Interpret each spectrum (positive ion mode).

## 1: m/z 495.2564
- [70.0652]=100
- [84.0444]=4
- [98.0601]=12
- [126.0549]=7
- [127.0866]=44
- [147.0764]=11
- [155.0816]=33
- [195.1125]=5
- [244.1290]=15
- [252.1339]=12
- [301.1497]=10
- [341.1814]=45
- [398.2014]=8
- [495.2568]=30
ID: Ion C22H35N6O7+, likely [M+H]+ of C22H34N6O7; structure open. Class: Polypeptides. RT 1.2 min.
Annotated peaks: 495.2568: C22H35N6O7+ precursor | 341.1814: C15H25N4O5+ | 301.1497: C12H21N4O5+ | 252.1339: C12H18N3O3+ | 244.1290: C10H18N3O4+ | 195.1125: C10H15N2O2+ | 155.0816: C7H11N2O2+ | 147.0764: C5H11N2O3+ | 127.0866: C6H11N2O+ | 126.0549: C6H8NO2+ | 98.0601: C5H8NO+ | 84.0444: C4H6NO+ | 70.0652: C4H8N+
Structure candidates for C22H34N6O7 [M+H]+, most likely first: 0.23 NCC(=O)N1CCCC1C(=O)N1CCCC1C(=O)N1CCCC1C(=O)NC(CCC(N)=O)C(=O)O (in silico) | 0.77 something else

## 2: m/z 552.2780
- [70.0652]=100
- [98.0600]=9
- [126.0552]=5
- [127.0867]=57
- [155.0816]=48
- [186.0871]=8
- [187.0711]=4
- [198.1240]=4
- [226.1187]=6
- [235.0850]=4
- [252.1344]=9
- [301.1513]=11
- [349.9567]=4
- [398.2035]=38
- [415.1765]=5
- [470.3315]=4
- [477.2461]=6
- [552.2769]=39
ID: Ion C24H38N7O8+, likely [M+H]+ of C24H37N7O8; structure open. Class: Polypeptides. RT 1.2 min.
Annotated peaks: 552.2769: C24H38N7O8+ precursor | 477.2461: C22H33N6O6+ (loss of C2H5NO2) | 398.2035: C17H28N5O6+ | 301.1513: C12H21N4O5+ | 252.1344: C12H18N3O3+ | 226.1187: C10H16N3O3+ | 198.1240: C9H16N3O2+ | 187.0711: C7H11N2O4+ | 186.0871: C7H12N3O3+ | 155.0816: C7H11N2O2+ | 127.0867: C6H11N2O+ | 126.0552: C6H8NO2+ | 98.0600: C5H8NO+ | 70.0652: C4H8N+
Structure candidates for C24H37N7O8 [M+H]+, most likely first: 0.22 NCC(=O)N1CCCC1C(=O)N1CCCC1C(=O)N1CCCC1C(=O)NC(CCC(N)=O)C(=O)NCC(=O)O (in silico) | 0.78 something else

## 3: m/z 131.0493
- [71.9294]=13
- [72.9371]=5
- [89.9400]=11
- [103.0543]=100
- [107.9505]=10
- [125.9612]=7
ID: [M+H-H2O]+, C9H8O2, c1cccc(C=CC(=O)O)c1, Cinnamic acid [level 2]. Class: Cinnamic acids and derivatives. RT 1.7 min.
Annotated peaks: 103.0543: C8H7+ (loss of CO)

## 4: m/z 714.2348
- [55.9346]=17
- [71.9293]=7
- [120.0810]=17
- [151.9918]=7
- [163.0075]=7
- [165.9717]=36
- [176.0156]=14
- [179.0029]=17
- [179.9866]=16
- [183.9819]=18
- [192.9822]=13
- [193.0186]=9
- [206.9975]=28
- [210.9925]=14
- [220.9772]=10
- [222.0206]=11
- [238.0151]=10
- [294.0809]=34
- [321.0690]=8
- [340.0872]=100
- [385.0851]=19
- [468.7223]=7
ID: Unassigned. RT 1.7 min.

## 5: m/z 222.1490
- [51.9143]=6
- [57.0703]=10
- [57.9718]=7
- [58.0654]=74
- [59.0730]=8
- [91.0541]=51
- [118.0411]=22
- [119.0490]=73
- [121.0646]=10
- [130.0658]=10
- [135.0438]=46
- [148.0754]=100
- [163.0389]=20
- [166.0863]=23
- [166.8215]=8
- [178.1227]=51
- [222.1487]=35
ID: Ion formula C13H20NO2+; adduct and structure open. RT 1.7 min.
Annotated peaks: 222.1487: C13H20NO2+ precursor | 178.1227: C11H16NO+ (loss of C2H4O) | 166.0863: C9H12NO2+ (loss of C4H8) | 148.0754: C9H10NO+ (loss of C4H10O) | 135.0438: C8H7O2+ (loss of C5H13N) | 121.0646: C8H9O+ | 119.0490: C8H7O+ | 118.0411: C8H6O+• | 91.0541: C7H7+ | 58.0654: C3H8N+ | 57.0703: C4H9+

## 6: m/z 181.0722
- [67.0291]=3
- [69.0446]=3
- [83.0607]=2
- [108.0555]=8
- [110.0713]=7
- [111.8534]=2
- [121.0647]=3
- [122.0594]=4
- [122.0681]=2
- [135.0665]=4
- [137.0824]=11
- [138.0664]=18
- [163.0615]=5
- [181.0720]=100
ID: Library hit: Theobromine; C7H8N4O2; [M+H]+; Cn1cnc2c1c(O)nc(=O)n2C. No standard was run, so an isomer is possible. RT 1.9 min.
Annotated peaks: 181.0720: C7H9N4O2+ precursor | 163.0615: C7H7N4O+ (loss of H2O) | 138.0664: C6H8N3O+ (loss of HNCO) | 137.0824: C6H9N4+ (loss of CO2) | 135.0665: C6H7N4+ (loss of CH2O2) | 110.0713: C5H8N3+ (loss of C2HNO2) | 108.0555: C5H6N3+ (loss of C2H3NO2) | 69.0446: C3H5N2+ | 67.0291: C3H3N2+

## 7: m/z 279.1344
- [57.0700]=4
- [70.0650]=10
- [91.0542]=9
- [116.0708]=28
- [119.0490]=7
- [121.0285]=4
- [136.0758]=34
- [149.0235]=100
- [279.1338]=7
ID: Ion C14H19N2O4+, likely [M+H]+ of C14H18N2O4; structure open. RT 2.1 min.
Annotated peaks: 279.1338: C14H19N2O4+ precursor | 149.0235: C8H5O3+ | 136.0758: C8H10NO+ | 121.0285: C7H5O2+ | 119.0490: C8H7O+ | 116.0708: C5H10NO2+ | 91.0542: C7H7+ | 70.0650: C4H8N+ | 57.0700: C4H9+
Structure candidates for C14H18N2O4 [M+H]+, most likely first: 0.26 tyrosyl-proline, NC(Cc1ccc(O)cc1)C(=O)N1CCCC1C(=O)O | 0.74 something else

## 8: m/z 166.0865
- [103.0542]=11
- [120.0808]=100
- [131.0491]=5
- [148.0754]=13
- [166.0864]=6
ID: [M+H]+ of Phenylalanine (C9H11NO2); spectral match. NC(Cc1ccccc1)C(=O)O The spectrum does not separate it from Atrolactamide (CC(O)(C(N)=O)c1ccccc1). Compound class: Organic acids and derivatives > Carboxylic acids and derivatives. RT 2.1 min.
Annotated peaks: 166.0864: C9H12NO2+ precursor | 131.0491: C9H7O+ (loss of H2O + NH3) | 120.0808: C8H10N+ (loss of CH2O2) | 103.0542: C8H7+ (loss of CH5NO2)

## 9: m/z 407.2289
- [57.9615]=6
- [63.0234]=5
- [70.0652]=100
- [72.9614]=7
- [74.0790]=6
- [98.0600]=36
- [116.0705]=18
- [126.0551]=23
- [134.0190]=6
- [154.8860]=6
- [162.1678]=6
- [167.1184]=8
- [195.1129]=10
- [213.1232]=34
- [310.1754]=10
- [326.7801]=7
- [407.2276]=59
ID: Ion C20H31N4O5+, likely [M+H]+ of C20H30N4O5; structure open. RT 2.2 min.
Annotated peaks: 407.2276: C20H31N4O5+ precursor | 310.1754: C15H24N3O4+ (loss of C5H7NO) | 213.1232: C10H17N2O3+ | 195.1129: C10H15N2O2+ | 167.1184: C9H15N2O+ | 126.0551: C6H8NO2+ | 116.0705: C5H10NO2+ | 98.0600: C5H8NO+ | 70.0652: C4H8N+ | 63.0234: C5H3+
Structure candidates for C20H30N4O5 [M+H]+, most likely first: 0.22 O=C(O)C1CCCN1C(=O)C1CCCN1C(=O)C1CCCN1C(=O)C1CCCN1 (in silico) | 0.03 O=C(OC(=O)C1CCCN1C(=O)C1CCCN1)C1CCCN1C(=O)C1CCCN1 | 0.75 something else

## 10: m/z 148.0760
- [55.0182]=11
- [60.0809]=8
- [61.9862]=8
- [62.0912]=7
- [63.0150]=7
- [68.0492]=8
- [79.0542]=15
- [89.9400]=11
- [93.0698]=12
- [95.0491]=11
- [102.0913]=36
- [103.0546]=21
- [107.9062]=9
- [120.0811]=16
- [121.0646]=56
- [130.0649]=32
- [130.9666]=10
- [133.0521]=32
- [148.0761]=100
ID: Ion formula C9H10NO+; adduct and structure open. May be an in-source fragment. RT 2.4 min.
Annotated peaks: 148.0761: C9H10NO+ precursor | 133.0521: C8H7NO+• | 130.0649: C9H8N+ (loss of H2O) | 121.0646: C8H9O+ (loss of HCN) | 120.0811: C8H10N+ (loss of CO) | 103.0546: C8H7+ (loss of CH3NO) | 95.0491: C6H7O+ (loss of C3H3N) | 93.0698: C7H9+ (loss of C2HNO) | 79.0542: C6H7+ (loss of C3H3NO) | 68.0492: C4H6N+ (loss of C5H4O) | 55.0182: C3H3O+ (loss of C6H7N)

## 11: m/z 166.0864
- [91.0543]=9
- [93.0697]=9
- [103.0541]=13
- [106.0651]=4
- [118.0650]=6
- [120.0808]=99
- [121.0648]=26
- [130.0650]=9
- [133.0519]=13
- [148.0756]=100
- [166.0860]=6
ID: Ion formula C9H12NO2+; adduct and structure open. May be an in-source fragment. RT 2.6 min.
Annotated peaks: 166.0860: C9H12NO2+ precursor | 148.0756: C9H10NO+ (loss of H2O) | 133.0519: C8H7NO+• | 130.0650: C9H8N+ (loss of 2 H2O) | 121.0648: C8H9O+ (loss of CH3NO) | 120.0808: C8H10N+ (loss of CH2O2) | 118.0650: C8H8N+ (loss of CH4O2) | 106.0651: C7H8N+ (loss of C2H4O2) | 103.0541: C8H7+ (loss of CH5NO2) | 93.0697: C7H9+ (loss of C2H3NO2) | 91.0543: C7H7+ (loss of C2H5NO2)

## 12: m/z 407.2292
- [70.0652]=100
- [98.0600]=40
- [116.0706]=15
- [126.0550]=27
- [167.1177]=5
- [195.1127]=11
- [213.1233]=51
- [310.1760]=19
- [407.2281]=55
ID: Ion C20H31N4O5+, likely [M+H]+ of C20H30N4O5; structure open. RT 2.8 min.
Annotated peaks: 407.2281: C20H31N4O5+ precursor | 310.1760: C15H24N3O4+ (loss of C5H7NO) | 213.1233: C10H17N2O3+ | 195.1127: C10H15N2O2+ | 167.1177: C9H15N2O+ | 126.0550: C6H8NO2+ | 116.0706: C5H10NO2+ | 98.0600: C5H8NO+ | 70.0652: C4H8N+
Structure candidates for C20H30N4O5 [M+H]+, most likely first: 0.22 O=C(O)C1CCCN1C(=O)C1CCCN1C(=O)C1CCCN1C(=O)C1CCCN1 (in silico) | 0.04 O=C(OC(=O)C1CCCN1C(=O)C1CCCN1)C1CCCN1C(=O)C1CCCN1 | 0.74 something else

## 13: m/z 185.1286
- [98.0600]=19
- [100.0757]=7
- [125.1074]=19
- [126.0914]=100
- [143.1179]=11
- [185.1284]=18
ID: Ion formula C9H17N2O2+; adduct and structure open. Class: Pyrrolidines. RT 2.9 min.
Annotated peaks: 185.1284: C9H17N2O2+ precursor | 143.1179: C7H15N2O+ (loss of C2H2O) | 126.0914: C7H12NO+ (loss of C2H5NO) | 125.1074: C7H13N2+ (loss of C2H4O2) | 100.0757: C5H10NO+ (loss of C4H7NO) | 98.0600: C5H8NO+ (loss of C4H9NO)

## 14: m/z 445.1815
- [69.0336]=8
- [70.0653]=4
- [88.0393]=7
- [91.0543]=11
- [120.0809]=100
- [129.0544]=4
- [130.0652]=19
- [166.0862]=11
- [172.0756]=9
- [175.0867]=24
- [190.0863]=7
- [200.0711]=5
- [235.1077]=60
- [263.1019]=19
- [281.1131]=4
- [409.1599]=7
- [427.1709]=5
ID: Ion C19H29N2O10+, likely [M+H]+ of C19H28N2O10; structure open. RT 2.9 min.
Annotated peaks: 427.1709: C19H27N2O9+ (loss of H2O) | 409.1599: C19H25N2O8+ (loss of 2 H2O) | 281.1131: C13H17N2O5+ | 263.1019: C13H15N2O4+ | 235.1077: C12H15N2O3+ | 200.0711: C12H10NO2+ | 190.0863: C11H12NO2+ | 175.0867: C10H11N2O+ | 172.0756: C11H10NO+ | 166.0862: C9H12NO2+ | 130.0652: C9H8N+ | 129.0544: C6H9O3+ | 120.0809: C8H10N+ | 91.0543: C7H7+ | 88.0393: C3H6NO2+ | 70.0653: C4H8N+ | 69.0336: C4H5O+
Structure candidates for C19H28N2O10 [M+H]+, most likely first: 0.20 NC(CC(=O)O)C(=O)NC(Cc1ccccc1)C(=O)OCC(O)C(O)C(O)C(O)CO (in silico) | 0.80 something else

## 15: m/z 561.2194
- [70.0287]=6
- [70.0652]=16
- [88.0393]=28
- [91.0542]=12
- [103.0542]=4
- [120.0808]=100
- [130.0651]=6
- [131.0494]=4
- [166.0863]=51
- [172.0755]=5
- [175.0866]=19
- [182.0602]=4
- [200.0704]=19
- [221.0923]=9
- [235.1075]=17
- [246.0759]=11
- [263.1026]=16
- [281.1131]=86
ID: Ion formula C26H33N4O10+; adduct and structure open. Class: Carboxylic acids and derivatives. RT 3.1 min.
Annotated peaks: 281.1131: C13H17N2O5+ | 263.1026: C13H15N2O4+ | 246.0759: C13H12NO4+ | 235.1075: C12H15N2O3+ | 221.0923: C11H13N2O3+ | 200.0704: C12H10NO2+ | 182.0602: C12H8NO+ | 175.0866: C10H11N2O+ | 172.0755: C11H10NO+ | 166.0863: C9H12NO2+ | 131.0494: C9H7O+ | 130.0651: C9H8N+ | 120.0808: C8H10N+ | 103.0542: C8H7+ | 91.0542: C7H7+ | 88.0393: C3H6NO2+ | 70.0652: C4H8N+ | 70.0287: C3H4NO+

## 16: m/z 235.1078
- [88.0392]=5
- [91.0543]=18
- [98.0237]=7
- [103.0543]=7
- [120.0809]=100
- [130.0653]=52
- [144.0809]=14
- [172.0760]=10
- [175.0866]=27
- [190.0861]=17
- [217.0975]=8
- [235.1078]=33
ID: Ion formula C12H15N2O3+; adduct and structure open. Class: Carboxylic acids and derivatives. May be an in-source fragment. Possibly an in-source product of scan 15. RT 3.1 min.
Annotated peaks: 235.1078: C12H15N2O3+ precursor | 217.0975: C12H13N2O2+ (loss of H2O) | 190.0861: C11H12NO2+ (loss of CH3NO) | 175.0866: C10H11N2O+ (loss of C2H4O2) | 172.0760: C11H10NO+ (loss of CH5NO2) | 144.0809: C10H10N+ (loss of C2H5NO3) | 130.0653: C9H8N+ | 120.0809: C8H10N+ | 103.0543: C8H7+ | 98.0237: C4H4NO2+ | 91.0543: C7H7+ | 88.0392: C3H6NO2+

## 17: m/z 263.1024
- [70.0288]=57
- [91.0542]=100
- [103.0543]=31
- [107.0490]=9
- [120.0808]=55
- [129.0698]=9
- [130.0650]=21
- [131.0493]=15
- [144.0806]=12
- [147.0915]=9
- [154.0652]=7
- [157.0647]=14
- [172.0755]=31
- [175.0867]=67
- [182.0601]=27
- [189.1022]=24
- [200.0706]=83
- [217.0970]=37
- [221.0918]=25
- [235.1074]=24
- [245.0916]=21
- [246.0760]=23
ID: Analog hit: Aspartame | COC(=O)C(Cc1ccccc1)N=C(O)C(N)CC(=O)O | [M+H-H2O]+ | delta -14.0157 | -CH2. That gives C13H15N2O4+. Possibly an in-source product of scan 15. RT 3.1 min.
Annotated peaks: 246.0760: C13H12NO4+ (loss of NH3) | 245.0916: C13H13N2O3+ (loss of H2O) | 235.1074: C12H15N2O3+ (loss of CO) | 221.0918: C11H13N2O3+ (loss of C2H2O) | 217.0970: C12H13N2O2+ (loss of CH2O2) | 200.0706: C12H10NO2+ (loss of CH5NO2) | 189.1022: C11H13N2O+ (loss of C2H2O3) | 182.0601: C12H8NO+ (loss of CH7NO3) | 175.0867: C10H11N2O+ (loss of C3H4O3) | 172.0755: C11H10NO+ (loss of C2H5NO3) | 157.0647: C11H9O+ | 154.0652: C11H8N+ | 147.0915: C9H11N2+ | 144.0806: C10H10N+ | 131.0493: C9H7O+ | 130.0650: C9H8N+ | 129.0698: C10H9+ | 120.0808: C8H10N+ | 107.0490: C7H7O+ | 103.0543: C8H7+ | 91.0542: C7H7+ | 70.0288: C3H4NO+

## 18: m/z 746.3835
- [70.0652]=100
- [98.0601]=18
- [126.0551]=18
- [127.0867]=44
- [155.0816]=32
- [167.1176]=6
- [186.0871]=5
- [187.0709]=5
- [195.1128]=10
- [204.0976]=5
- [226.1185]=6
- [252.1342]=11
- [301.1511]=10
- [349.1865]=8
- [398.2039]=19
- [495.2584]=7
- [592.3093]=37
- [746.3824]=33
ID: Ion C34H52N9O10+, likely [M+H]+ of C34H51N9O10; structure open. RT 3.1 min.
Annotated peaks: 746.3824: C34H52N9O10+ precursor | 592.3093: C27H42N7O8+ | 495.2584: C26H39O9+ | 252.1342: C12H18N3O3+ | 226.1185: C10H16N3O3+ | 204.0976: C7H14N3O4+ | 195.1128: C10H15N2O2+ | 187.0709: C7H11N2O4+ | 186.0871: C7H12N3O3+ | 167.1176: C9H15N2O+ | 155.0816: C7H11N2O2+ | 127.0867: C6H11N2O+ | 126.0551: C6H8NO2+ | 98.0601: C5H8NO+ | 70.0652: C4H8N+

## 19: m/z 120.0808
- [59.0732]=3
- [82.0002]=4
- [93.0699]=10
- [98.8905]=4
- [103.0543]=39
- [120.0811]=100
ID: Ion formula C8H10N+; adduct and structure open. May be an in-source fragment. RT 3.1 min.
Annotated peaks: 120.0811: C8H10N+ precursor | 103.0543: C8H7+ (loss of NH3) | 93.0699: C7H9+ (loss of HCN)

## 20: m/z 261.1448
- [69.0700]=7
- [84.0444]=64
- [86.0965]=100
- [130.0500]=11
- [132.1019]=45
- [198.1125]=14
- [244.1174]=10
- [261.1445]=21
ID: Putatively gamma-Glutamylleucine (C11H20N2O5, [M+H]+): CC(C)CC(N=C(O)CCC(N)C(=O)O)C(=O)O Isomers are not excluded. RT 3.2 min.
Annotated peaks: 261.1445: C11H21N2O5+ precursor | 244.1174: C11H18NO5+ (loss of NH3) | 198.1125: C10H16NO3+ (loss of CH5NO2) | 132.1019: C6H14NO2+ | 130.0500: C5H8NO3+ | 86.0965: C5H12N+ | 84.0444: C4H6NO+

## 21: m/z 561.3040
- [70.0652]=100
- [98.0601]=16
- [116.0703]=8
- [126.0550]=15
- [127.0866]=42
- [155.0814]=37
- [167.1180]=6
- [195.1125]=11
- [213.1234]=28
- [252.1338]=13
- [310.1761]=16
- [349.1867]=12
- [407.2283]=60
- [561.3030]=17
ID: Ion C27H41N6O7+, likely [M+H]+ of C27H40N6O7; structure open. Class: Polypeptides. RT 3.3 min.
Annotated peaks: 561.3030: C27H41N6O7+ precursor | 407.2283: C20H31N4O5+ | 349.1867: C17H25N4O4+ | 310.1761: C15H24N3O4+ | 252.1338: C12H18N3O3+ | 213.1234: C10H17N2O3+ | 195.1125: C10H15N2O2+ | 167.1180: C9H15N2O+ | 155.0814: C7H11N2O2+ | 127.0866: C6H11N2O+ | 126.0550: C6H8NO2+ | 116.0703: C5H10NO2+ | 98.0601: C5H8NO+ | 70.0652: C4H8N+
Structure candidates for C27H40N6O7 [M+H]+, most likely first: 0.47 NCC(=O)N1CCCC1C(=O)N1CCCC1C(=O)N1CCCC1C(=O)N1CCCC1C(=O)N1CCCC1C(=O)O | 0.03 O=C(NCC(=O)N1CCCC1C(=O)N1CCCC1C(=O)N1CCCC1C(=O)N1CCCC1C(=O)O)C1CCCN1 (in silico) | 0.50 something else

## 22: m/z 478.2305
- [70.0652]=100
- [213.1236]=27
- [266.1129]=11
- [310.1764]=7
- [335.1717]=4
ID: Ion C22H32N5O7+, likely [M+H]+ of C22H31N5O7; structure open. RT 3.3 min.
Annotated peaks: 335.1717: C16H23N4O4+ | 310.1764: C15H24N3O4+ | 266.1129: C12H16N3O4+ | 213.1236: C10H17N2O3+ | 70.0652: C4H8N+
Structure candidates for C22H31N5O7 [M+H]+, most likely first: 0.20 O=C1CCC(C(=O)NCC(=O)N2CCCC2C(=O)N2CCCC2C(=O)N2CCCC2C(=O)O)N1 (in silico) | 0.80 something else

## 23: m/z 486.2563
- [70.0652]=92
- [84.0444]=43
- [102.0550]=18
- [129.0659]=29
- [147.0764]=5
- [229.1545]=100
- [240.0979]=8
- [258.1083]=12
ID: Ion formula C21H36N5O8+; adduct and structure open. RT 3.4 min.
Annotated peaks: 258.1083: C10H16N3O5+ | 240.0979: C10H14N3O4+ | 229.1545: C11H21N2O3+ | 147.0764: C5H11N2O3+ | 129.0659: C5H9N2O2+ | 102.0550: C4H8NO2+ | 84.0444: C4H6NO+ | 70.0652: C4H8N+

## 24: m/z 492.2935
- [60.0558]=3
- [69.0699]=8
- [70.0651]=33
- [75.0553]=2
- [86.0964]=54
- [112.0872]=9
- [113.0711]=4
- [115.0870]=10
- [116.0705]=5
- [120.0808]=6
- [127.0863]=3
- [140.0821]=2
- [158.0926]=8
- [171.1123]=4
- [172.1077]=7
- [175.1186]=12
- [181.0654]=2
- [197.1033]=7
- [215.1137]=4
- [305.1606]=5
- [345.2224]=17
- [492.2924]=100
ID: Ion C23H38N7O5+, likely [M+H]+ of C23H37N7O5; structure open. Class: Polypeptides. RT 3.4 min.
Annotated peaks: 492.2924: C23H38N7O5+ precursor | 305.1606: C15H21N4O3+ | 215.1137: C8H15N4O3+ | 197.1033: C8H13N4O2+ | 181.0654: C13H9O+ | 175.1186: C6H15N4O2+ | 172.1077: C7H14N3O2+ | 171.1123: C8H15N2O2+ | 158.0926: C6H12N3O2+ | 140.0821: C6H10N3O+ | 127.0863: C6H11N2O+ | 120.0808: C8H10N+ | 116.0705: C5H10NO2+ | 115.0870: C5H11N2O+ | 113.0711: C5H9N2O+ | 112.0872: C5H10N3+ | 86.0964: C5H12N+ | 75.0553: C2H7N2O+ | 70.0651: C4H8N+ | 69.0699: C5H9+
Structure candidates for C23H37N7O5 [M+H]+, most likely first: 0.17 CCC(C)C(N)C(=O)NCC(=O)NC(CCCNC(=N)N)C(=O)NC(Cc1ccccc1)C(=O)O (in silico) | 0.83 something else

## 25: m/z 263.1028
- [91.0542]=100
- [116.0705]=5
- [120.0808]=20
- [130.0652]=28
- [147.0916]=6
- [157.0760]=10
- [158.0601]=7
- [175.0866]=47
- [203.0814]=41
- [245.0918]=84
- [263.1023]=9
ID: Ion formula C13H15N2O4+; adduct and structure open. Class: Carboxylic acids and derivatives. RT 3.5 min.
Annotated peaks: 263.1023: C13H15N2O4+ precursor | 245.0918: C13H13N2O3+ (loss of H2O) | 203.0814: C11H11N2O2+ (loss of C2H4O2) | 175.0866: C10H11N2O+ (loss of C3H4O3) | 158.0601: C10H8NO+ | 157.0760: C10H9N2+ | 147.0916: C9H11N2+ | 130.0652: C9H8N+ | 120.0808: C8H10N+ | 116.0705: C5H10NO2+ | 91.0542: C7H7+

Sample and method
Source: Homo sapiens
Instrument: Q Exactive
This injection: treatment: after Trikafta; clinical group: cystic fibrosis
Title: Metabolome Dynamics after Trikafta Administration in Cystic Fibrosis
Tags: Cystic fibrosis, TRIKAFTA
